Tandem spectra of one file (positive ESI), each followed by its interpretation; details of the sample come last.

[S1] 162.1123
58.0657 1
60.0811 28 C3H10N+
85.0284 8 C4H5O2+ (loss of C3H11NO)
102.0912 9 C5H12NO+ (loss of C2H4O2)
103.0388 34 C4H7O3+ (loss of C3H9N)
104.0421 1
162.1122 100 C7H16NO3+ precursor
-> Ion formula C7H16NO3+; adduct and structure open. RT = 0.2 min

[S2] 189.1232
56.9652 19
70.0654 32 C4H8N+
72.0810 33 C4H10N+
84.9598 21
86.0965 100 C5H12N+
100.9910 20
112.0757 29 C6H10NO+ (loss of C2H7NO2)
118.0862 23 C5H12NO2+ (loss of C3H5NO)
119.0016 10
130.0863 8 C6H12NO2+ (loss of C2H5NO)
143.1179 7 C7H15N2O+ (loss of CH2O2)
161.0121 9
171.1129 9 C8H15N2O2+ (loss of H2O)
179.0227 13
-> Likely formula C8H16N2O3 ([M+H]+, ion C8H17N2O3+). Class: Carboxylic acids and derivatives. RT = 0.4 min

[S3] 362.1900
72.0810 8 C4H10N+
74.0603 14 C3H8NO+
84.0445 10 C4H6NO+
86.0965 100 C5H12N+
101.0709 10 C4H9N2O+
102.0550 15 C4H8NO2+
120.0655 24 C4H10NO3+
148.0603 12 C5H10NO4+
187.1442 66 C9H19N2O2+
197.1286 16 C10H17N2O2+
201.1234 19 C9H17N2O3+
215.1392 49 C10H19N2O3+
231.0972 9 C9H15N2O5+
243.1337 14 C11H19N2O4+
-> Likely formula C15H27N3O7 ([M+H]+, ion C15H28N3O7+). Class: Polypeptides. RT = 0.5 min.
Ranked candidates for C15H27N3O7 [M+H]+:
  Leu-Thr-Glu, CC(C)CC(N)C(=O)NC(C(=O)NC(CCC(=O)O)C(=O)O)C(C)O: 0.12
  Ile-Thr-Glu, CCC(C)C(N)C(=O)NC(C(=O)NC(CCC(=O)O)C(=O)O)C(C)O: 0.09
  none of these: 0.79

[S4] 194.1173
58.0656 11 C3H8N+
60.0449 5 C2H6NO+
76.0759 4 C3H10NO+
78.9560 4
85.0286 4 C4H5O2+
86.0601 4 C4H8NO+
118.0863 100 C5H12NO2+ (loss of C6H4)
119.0897 10
135.0441 34 C8H7O2+ (loss of C3H9N)
146.0601 36 C9H8NO+ (loss of C2H8O)
147.0638 8
148.0759 8 C9H10NO+ (loss of C2H6O)
176.0921 11
194.1176 69 C11H16NO2+ precursor
-> Ion formula C11H16NO2+; adduct and structure open. RT = 0.2 min

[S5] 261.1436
83.0605 8 C4H7N2+
84.0445 51 C4H6NO+
84.0809 22 C5H10N+
86.0965 86 C5H12N+
102.0550 11 C4H8NO2+
112.0757 10 C6H10NO+
129.0658 25 C5H9N2O2+
130.0863 42 C6H12NO2+
132.1019 51 C6H14NO2+
143.1179 8 C7H15N2O+
197.1285 100 C10H17N2O2+ (loss of CH2O2 + H2O)
198.1318 7
242.1499 18
243.1335 48 C11H19N2O4+ (loss of H2O)
-> Likely formula C11H20N2O5 ([M+H]+, ion C11H21N2O5+). RT = 0.6 min.
Ranked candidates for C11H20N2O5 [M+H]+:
  glutamylisoleucine, CCC(C)C(NC(=O)C(N)CCC(=O)O)C(=O)O: 0.43
  Glu-Leu, CC(C)CC(NC(=O)C(N)CCC(=O)O)C(=O)O: 0.03
  gamma-Glu-Ile, CCC(C)C(NC(=O)CCC(N)C(=O)O)C(=O)O: 0.03
  none of these: 0.51

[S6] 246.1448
84.0809 19 C5H10N+
86.0965 66 C5H12N+
87.0553 28 C3H7N2O+
88.0393 25 C3H6NO2+
112.0757 17 C6H10NO+
116.0706 34 C5H10NO2+
130.0863 100 C6H12NO2+
132.1018 24 C6H14NO2+
141.1022 42 C7H13N2O+
143.1179 32 C7H15N2O+
166.0863 58 C9H12NO2+ (loss of CH8N2O2)
187.1076 33 C8H15N2O3+ (loss of C2H5NO)
212.0917 52
229.1182 21 C10H17N2O4+ (loss of NH3)
-> Likely formula C10H19N3O4 ([M+H]+, ion C10H20N3O4+). RT = 0.5 min

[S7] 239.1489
66.9393 2
73.0288 6 C3H5O2+
84.9597 10
89.0597 100 C4H9O2+
96.9115 2
107.0706 3
124.0391 2
133.0860 36 C6H13O3+
155.9749 3
161.1801 2
195.1231 14 C8H19O5+ (loss of C2H4O)
215.9240 2
239.1493 4 C10H23O6+ precursor
-> Ion formula C10H23O6+; adduct and structure open. May be an in-source fragment. RT = 0.1 min

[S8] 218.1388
70.0655 25 C4H8N+
72.0811 24 C4H10N+
102.0550 100 C4H8NO2+
130.0501 40 C5H8NO3+ (loss of C5H12O)
140.1071 21 C8H14NO+ (loss of C2H6O3)
148.0603 21 C5H10NO4+ (loss of C5H10)
158.0604 62
158.1178 56 C8H16NO2+ (loss of C2H4O2)
172.1333 20 C9H18NO2+ (loss of CH2O2)
172.9434 19
189.0434 24
190.9524 21
200.9737 20
218.1399 42 C10H20NO4+ precursor
-> Ion formula C10H20NO4+; adduct and structure open. RT = 0.8 min

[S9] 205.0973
88.0394 2
118.0652 8 C8H8N+ (loss of C3H5NO2)
132.0810 5 C9H10N+ (loss of C2H3NO2)
144.0809 12 C10H10N+ (loss of CH3NO2)
146.0601 72 C9H8NO+ (loss of C2H5NO)
147.0637 3
159.0918 9 C10H11N2+ (loss of CH2O2)
160.0755 2 C10H10NO+ (loss of CH3NO)
163.9408 2
170.0601 4 C11H8NO+ (loss of H2O + NH3)
187.0864 2
188.0707 100 C11H10NO2+ (loss of NH3)
189.0741 6
205.0976 6 C11H13N2O2+ precursor
-> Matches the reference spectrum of Tryptophan. Formula C11H12N2O2, ion [M+H]+, structure NC(Cc1c[nH]c2ccccc12)C(=O)O. Could also be O=C(O)CNCc1c[nH]c2ccccc12. RT = 0.8 min

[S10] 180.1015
56.9652 4
73.0287 5 C3H5O2+
85.0285 4 C4H5O2+ (loss of C6H9N)
107.0492 6 C7H7O+ (loss of C3H7NO)
111.9683 10
121.0647 8 C8H9O+ (loss of C2H5NO)
128.0544 7
129.9790 5
134.0600 4 C8H8NO+ (loss of C2H6O)
134.0964 43 C9H12N+ (loss of CH2O2)
137.0598 63 C8H9O2+ (loss of C2H5N)
146.0652 12
162.0914 100 C10H12NO+ (loss of H2O)
180.1017 77 C10H14NO2+ precursor
-> Likely formula C10H13NO2 ([M+H]+, ion C10H14NO2+). RT = 0.5 min.
Ranked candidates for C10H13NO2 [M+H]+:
  N-Methylnorsalsolinol, CN1CCc2cc(O)c(O)cc2C1: 0.15
  none of these: 0.85

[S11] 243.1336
83.0604 11 C4H7N2+
84.0445 66 C4H6NO+
84.0808 14 C5H10N+
86.0965 100 C5H12N+
121.0648 86 C8H9O+
129.0658 23 C5H9N2O2+
132.1019 44 C6H14NO2+
141.1024 9 C7H13N2O+
197.1285 69 C10H17N2O2+ (loss of CH2O2)
197.1650 10
225.1254 12
225.1597 44
226.1628 13
243.1336 22 C11H19N2O4+ precursor
-> Ion formula C11H19N2O4+; adduct and structure open. RT = 0.6 min

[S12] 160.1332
55.0547 9 C4H7+
56.9652 2
58.0655 2 C3H8N+
60.0812 28 C3H10N+
83.0492 5 C5H7O+ (loss of C3H11NO)
84.9598 3
101.0597 42 C5H9O2+ (loss of C3H9N)
101.9498 11
113.9636 6
114.0550 2
119.9604 6
128.0192 4
137.9709 4
160.1333 100 C8H18NO2+ precursor
-> Ion formula C8H18NO2+; adduct and structure open. RT = 0.3 min

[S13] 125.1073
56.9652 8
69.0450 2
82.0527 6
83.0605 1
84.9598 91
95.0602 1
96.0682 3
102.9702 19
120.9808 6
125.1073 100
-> Unknown. RT = 0.4 min

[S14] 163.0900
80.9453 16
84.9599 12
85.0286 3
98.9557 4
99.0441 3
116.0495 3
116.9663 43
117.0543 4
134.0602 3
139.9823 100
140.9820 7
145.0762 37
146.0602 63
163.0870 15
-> Unassigned. RT = 0.8 min

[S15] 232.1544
72.0811 86 C4H10N+
73.0845 7
84.0810 11 C5H10N+
84.9599 9
86.0966 100 C5H12N+
87.0999 13
102.0549 7 C4H8NO2+
116.0706 7 C5H10NO2+
118.0753 7
126.1278 12 C8H16N+
130.0864 42 C6H12NO2+
132.1022 8 C6H14NO2+
186.1490 45 C10H20NO2+ (loss of CH2O2)
232.1542 33 C11H22NO4+ precursor
-> Ion formula C11H22NO4+; adduct and structure open. RT = 1.0 min

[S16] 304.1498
72.0810 96 C4H10N+
84.0445 7 C4H6NO+
86.0965 100 C5H12N+
129.1022 37 C6H13N2O+
133.0607 8 C4H9N2O3+
143.1180 28 C7H15N2O+
148.0605 21 C5H10NO4+
159.0765 8 C6H11N2O3+
171.1128 11 C8H15N2O2+
171.1493 10 C9H19N2O+
183.1129 9 C9H15N2O2+
187.1078 21 C8H15N2O3+
205.0820 13 C7H13N2O5+ (loss of C5H9NO)
215.1027 12 C9H15N2O4+ (loss of C3H7NO2)
-> Likely formula C12H21N3O6 ([M+H]+, ion C12H22N3O6+). RT = 0.4 min.
Ranked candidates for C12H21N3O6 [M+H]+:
  Val-Ala-Asp, CC(NC(=O)C(N)C(C)C)C(=O)NC(CC(=O)O)C(=O)O: 0.10
  Gly-Ile-Asp, CCC(C)C(NC(=O)CN)C(=O)NC(CC(=O)O)C(=O)O: 0.04
  none of these: 0.86

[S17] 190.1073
60.0812 80 C3H10N+
72.0810 13 C4H10N+
85.0285 33 C4H5O2+
86.0965 6 C5H12N+
101.0598 8 C5H9O2+ (loss of C3H7NO2)
112.0757 6 C6H10NO+ (loss of C2H6O3)
126.0913 14 C7H12NO+ (loss of CH2O2 + H2O)
130.0499 49 C5H8NO3+ (loss of C3H8O)
130.9774 8
131.0339 17 C5H7O4+ (loss of C3H9N)
131.0536 5
144.1021 7 C7H14NO2+ (loss of CH2O2)
172.0967 6 C8H14NO3+ (loss of H2O)
190.1074 100 C8H16NO4+ precursor
-> Ion formula C8H16NO4+; adduct and structure open. RT = 0.3 min

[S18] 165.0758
57.0340 20 C3H5O+
61.0289 14 C2H5O2+
69.0338 100 C4H5O+ (loss of C2H8O4)
83.0493 29 C5H7O+ (loss of CH6O4)
85.0285 34 C4H5O2+ (loss of C2H8O3)
99.0441 20 C5H7O2+ (loss of CH6O3)
103.0390 9 C4H7O3+ (loss of C2H6O2)
111.0439 21 C6H7O2+ (loss of 3 H2O)
118.9628 10
129.0545 10 C6H9O3+ (loss of 2 H2O)
141.9785 51
142.9671 21
147.0652 21 C6H11O4+ (loss of H2O)
165.0761 17 C6H13O5+ precursor
-> Ion formula C6H13O5+; adduct and structure open. Class: Organooxygen compounds. RT = 0.2 min.
Ranked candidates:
  Mannitol, OCC(O)C(O)C(O)C(O)CO as [M+H-H2O]+: 0.30
  1,5-anhydro-glucitol, OCC1OCC(O)C(O)C1O as [M+H]+: 0.08
  2-(hydroxymethyl)pentane-1,2,3,4,5-pentol, OCC(O)C(O)C(O)(CO)CO as [M+H-H2O]+: 0.04
  OCC(O)C(O)C(O)CC(O)O as [M+H-H2O]+ (in silico): 0.03
  none of these: 0.55

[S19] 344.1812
70.0654 100 C4H8N+
72.0810 80 C4H10N+
84.0445 12 C4H6NO+
86.0965 21 C5H12N+
102.0551 10 C4H8NO2+
116.0706 86 C5H10NO2+
118.0863 43 C5H12NO2+
181.0970 42 C9H13N2O2+
201.1234 33 C9H17N2O3+
209.0921 38 C10H13N2O3+
215.1392 11 C10H19N2O3+
227.1024 8 C10H15N2O4+
229.1185 21 C10H17N2O4+
231.0975 15 C9H15N2O5+
-> Likely formula C15H25N3O6 ([M+H]+, ion C15H26N3O6+). RT = 0.5 min.
Ranked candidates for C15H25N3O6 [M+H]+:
  Glu-Val-Pro, CC(C)C(NC(=O)C(N)CCC(=O)O)C(=O)N1CCCC1C(=O)O: 0.30
  none of these: 0.70

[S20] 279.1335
70.0654 55 C4H8N+ pyrrolinium (proline/pyrrolidine immonium)
91.0542 4 C7H7+ benzyl/tropylium
114.0550 5 C5H8NO2+ (piece *N1CCCC1C(=O)O)
116.0706 100 C5H10NO2+ (piece *N1CCCC1C(=O)O)
119.0492 5 C8H7O+
120.0808 5 C8H10N+ phenylalanine immonium
130.0861 3
136.0757 91 C8H10NO+ tyrosine immonium
137.0794 3
147.0440 3 C9H7O2+
158.0598 4
215.1384 3
261.1239 3 C14H17N2O3+ (loss of H2O)
279.1333 25 C14H19N2O4+ precursor
-> Putatively tyrosyl-proline (C14H18N2O4, [M+H]+): NC(Cc1ccc(O)cc1)C(=O)N1CCCC1C(=O)O. RT = 0.5 min

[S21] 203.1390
60.0561 11
72.0810 10 C4H10N+
84.9598 29
86.0965 100 C5H12N+
102.9703 6
111.0440 6 C6H7O2+ (loss of C3H12N2O)
130.0862 6 C6H12NO2+ (loss of C3H7NO)
132.1019 84 C6H14NO2+ (loss of C3H5NO)
157.1335 26 C8H17N2O+ (loss of CH2O2)
158.1176 17 C8H16NO2+ (loss of CH3NO)
174.0434 7
180.0610 26
186.1126 10 C9H16NO3+ (loss of NH3)
203.1382 10 C9H19N2O3+ precursor
-> Likely formula C9H18N2O3 ([M+H]+, ion C9H19N2O3+). Class: Carboxylic acids and derivatives. RT = 0.5 min.
Ranked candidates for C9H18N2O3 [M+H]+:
  Ala-Ile, CCC(C)C(NC(=O)C(C)N)C(=O)O: 0.15
  Ala-Leu, CC(C)CC(NC(=O)C(C)N)C(=O)O: 0.14
  none of these: 0.71

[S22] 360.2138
70.0654 4 C4H8N+
72.0810 42 C4H10N+
86.0965 100 C5H12N+
87.0999 3
102.0914 5 C5H12NO+
130.0499 4 C5H8NO3+
148.0606 15 C5H10NO4+
185.1649 68 C10H21N2O+
186.1685 3
199.1807 5 C11H23N2O+
213.1597 25 C11H21N2O2+
247.1289 7 C10H19N2O5+
260.1125 5 C11H18NO6+
261.1444 4
-> Likely formula C16H29N3O6 ([M+H]+, ion C16H30N3O6+). RT = 0.6 min.
Ranked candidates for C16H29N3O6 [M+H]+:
  Ile-Val-Glu, CCC(C)C(N)C(=O)NC(C(=O)NC(CCC(=O)O)C(=O)O)C(C)C: 0.48
  Leu-Val-Glu, CC(C)CC(N)C(=O)NC(C(=O)NC(CCC(=O)O)C(=O)O)C(C)C: 0.06
  Val-Ile-Glu, CCC(C)C(NC(=O)C(N)C(C)C)C(=O)NC(CCC(=O)O)C(=O)O: 0.04
  none of these: 0.42

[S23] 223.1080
73.0287 4
89.0601 2
95.0855 3
120.0809 100 C8H10N+ phenylalanine immonium
121.0845 3
123.0805 3
131.0493 2 C9H7O+ (loss of C2H8N2O2)
136.0759 5
149.0603 3 C9H9O2+ (piece *C(Cc1ccccc1)C(=O)O)
155.9747 3
166.0864 62 C9H12NO2+ (piece *NC(Cc1ccccc1)C(=O)O)
177.1023 20 C10H13N2O+ (loss of CH2O2)
200.9725 3
223.1087 4 C11H15N2O3+ precursor
-> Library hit: Glycyl-L-phenylalanine; C11H14N2O3; [M+H]+; NCC(=O)NC(Cc1ccccc1)C(=O)O. RT = 1.0 min

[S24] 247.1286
86.0965 100 C5H12N+
88.0394 63 C3H6NO2+
104.0528 16
110.0237 8 C5H4NO2+
116.0706 27 C5H10NO2+
132.1020 86 C6H14NO2+
141.1022 32 C7H13N2O+
166.0863 32 C9H12NO2+ (loss of CH7NO3)
183.1129 12 C9H15N2O2+ (loss of CH2O2 + H2O)
187.1078 21 C8H15N2O3+ (loss of C2H4O2)
201.1234 61 C9H17N2O3+ (loss of CH2O2)
212.0918 27 C10H14NO4+ (loss of H2O + NH3)
229.1184 9 C10H17N2O4+ (loss of H2O)
247.1292 11 C10H19N2O5+ precursor
-> [M+H]+ of aspartylleucine (C10H18N2O5); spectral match. CC(C)CC(NC(=O)C(N)CC(=O)O)C(=O)O A positional isomer or stereoisomer could give the same spectrum. RT = 0.7 min

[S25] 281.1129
88.0394 31 C3H6NO2+
120.0809 100 C8H10N+
130.0652 13 C9H8N+
136.0620 11
146.0605 12
158.0603 79
159.0643 11
166.0864 70 C9H12NO2+
175.0869 42 C10H11N2O+
200.0708 43 C12H10NO2+ (loss of CH7NO3)
217.0974 37 C12H13N2O2+ (loss of CH2O2 + H2O)
221.0925 16 C11H13N2O3+ (loss of C2H4O2)
235.1079 28 C12H15N2O3+ (loss of CH2O2)
246.0764 22 C13H12NO4+ (loss of H2O + NH3)
-> C13H16N2O5, [M+H]+: Asp-Phe or an isomer (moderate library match). NC(CC(=O)O)C(=O)NC(Cc1ccccc1)C(=O)O. RT = 0.9 min

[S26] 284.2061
51.9294 4
60.0536 4
73.0288 11 C3H5O2+
89.0598 100 C4H9O2+
90.0635 6
99.9163 5
133.0858 70 C6H13O3+
164.0293 5
177.1123 5
239.1481 48 C10H23O6+ (loss of C2H7N)
251.9251 5
253.8197 5
-> Likely formula C12H26O6 ([M+NH4]+, ion C12H30NO6+). Class: Organooxygen compounds. RT = 0.1 min.
Ranked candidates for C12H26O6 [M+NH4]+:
  3,6,9,12,15-Pentaoxaheptadecan-1-ol, CCOCCOCCOCCOCCOCCO: 0.54
  none of these: 0.46

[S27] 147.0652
57.0340 11 C3H5O+ (loss of C3H6O3)
61.0288 12 C2H5O2+ (loss of C4H6O2)
69.0338 100 C4H5O+ (loss of C2H6O3)
71.0495 20 C4H7O+ (loss of C2H4O3)
83.0493 34 C5H7O+ (loss of CH2O2 + H2O)
85.0285 44 C4H5O2+ (loss of C2H6O2)
87.0441 8 C4H7O2+ (loss of C2H4O2)
88.9526 14
103.0390 46 C4H7O3+ (loss of C2H4O)
111.0441 17 C6H7O2+ (loss of 2 H2O)
122.0195 8
123.9648 19
124.0149 47
147.0652 81 C6H11O4+ precursor
-> Ion formula C6H11O4+; adduct and structure open. RT = 0.1 min.
Ranked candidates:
  Isosorbide, OC1COC2C(O)COC12 as [M+H]+: 0.21
  1,5-anhydro-glucitol, OCC1OCC(O)C(O)C1O as [M+H-H2O]+: 0.08
  Arabino-2-deoxyhexose, OCC1OC(O)CC(O)C1O as [M+H-H2O]+: 0.07
  2-[(1R)-1,2-dihydroxyethyl]oxolane-3,4-diol, OCC(O)C1OCC(O)C1O as [M+H-H2O]+: 0.05
  5-[(1R)-1,2-dihydroxyethyl]oxolane-2,4-diol, OCC(O)C1OC(O)CC1O as [M+H-H2O]+: 0.03
  none of these: 0.56

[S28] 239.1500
84.9598 13
89.0598 100 C4H9O2+
107.0701 3
120.0809 3
121.0844 3
133.0860 32 C6H13O3+
167.0895 3
179.0819 5
188.0596 6
195.1222 5 C8H19O5+ (loss of C2H4O)
198.0441 6
216.0545 30
221.1297 3
234.0659 6
-> Ion formula C10H23O6+; adduct and structure open. May be an in-source fragment. RT = 1.0 min

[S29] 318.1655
72.0810 80 C4H10N+
84.0445 11 C4H6NO+
86.0965 100 C5H12N+
90.0551 11 C3H8NO2+
102.0549 17 C4H8NO2+
116.0706 13 C5H10NO2+
143.1180 30 C7H15N2O+
148.0604 14 C5H10NO4+
157.1337 23 C8H17N2O+
171.1492 10 C9H19N2O+
187.0714 16 C7H11N2O4+
201.0868 17 C8H13N2O4+
201.1234 27 C9H17N2O3+
229.1187 14 C10H17N2O4+ (loss of C3H7NO2)
-> Likely formula C13H23N3O6 ([M+H]+, ion C13H24N3O6+). Class: Polypeptides. RT = 0.4 min.
Ranked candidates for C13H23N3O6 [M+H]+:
  Val-Ala-Glu, CC(NC(=O)C(N)C(C)C)C(=O)NC(CCC(=O)O)C(=O)O: 0.22
  none of these: 0.78

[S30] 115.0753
55.0183 2
55.0547 3
56.9652 2
67.0545 1
69.0702 100 C5H9+ (loss of CH2O2)
70.0654 2
70.0735 3
72.9373 1
73.0650 18 C4H9O+ (loss of C2H2O)
87.0441 2
97.0648 30 C6H9O+ (loss of H2O)
98.0681 1
115.0754 15 C6H11O2+ precursor
-> Likely formula C6H10O2 ([M+H]+, ion C6H11O2+). RT = 0.6 min

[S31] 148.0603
56.0499 2 C3H6N+ (loss of C2H4O4)
60.0812 5
61.0846 3
74.0239 5
84.0445 100 C4H6NO+ (loss of CH2O2 + H2O)
84.0808 3
85.0478 3
87.0441 7
88.0393 3
88.0475 8
102.0550 34 C4H8NO2+ (loss of CH2O2)
130.0499 27 C5H8NO3+ (loss of H2O)
130.0862 3
148.0604 7 C5H10NO4+ precursor
-> Putatively glutamic acid (C5H9NO4, [M+H]+): NC(CCC(=O)O)C(=O)O. RT = 0.3 min

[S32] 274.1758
72.0811 76 C4H10N+
82.0653 16 C5H8N+
84.9597 8
86.0964 17 C5H12N+
115.0865 11 C5H11N2O+
118.0863 17 C5H12NO2+
121.0650 14 C8H9O+
129.1023 100 C6H13N2O+
144.1021 9 C7H14NO2+
155.0813 8 C7H11N2O2+
157.0972 26 C7H13N2O2+
229.1348 16
232.9279 14
257.1286 11
-> Likely formula C12H23N3O4 ([M+H]+, ion C12H24N3O4+). RT = 0.9 min.
Ranked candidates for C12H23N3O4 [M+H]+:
  Gly-Val-Val, CC(C)C(NC(=O)C(NC(=O)CN)C(C)C)C(=O)O: 0.36
  Val-Gly-Val, CC(C)C(N)C(=O)NCC(=O)NC(C(=O)O)C(C)C: 0.05
  none of these: 0.59

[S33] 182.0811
69.0338 4
84.9598 3
91.0542 8 C7H7+ (loss of C2H5NO3)
112.9667 7
113.9637 10
119.0491 22 C8H7O+ (loss of CH5NO2)
123.0440 38 C7H7O2+ (loss of C2H5NO)
131.9742 4
136.0757 100 C8H10NO+ (loss of CH2O2)
137.0791 4
147.0440 19 C9H7O2+ (loss of H2O + NH3)
159.0133 3
165.0546 40 C9H9O3+ (loss of NH3)
182.0833 9 C9H12NO3+ precursor
-> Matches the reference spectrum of Tyrosine. Formula C9H11NO3, ion [M+H]+, structure c1(CC(N)C(=O)O)ccc(O)cc1. RT = 0.3 min

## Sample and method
Source given for the study: environmental samples
Mass spectrometer: Q Exactive
Preparation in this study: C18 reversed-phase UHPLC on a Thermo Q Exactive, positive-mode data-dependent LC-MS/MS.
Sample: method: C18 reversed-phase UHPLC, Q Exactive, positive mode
Title: EMP 500 Metabolomics
MassIVE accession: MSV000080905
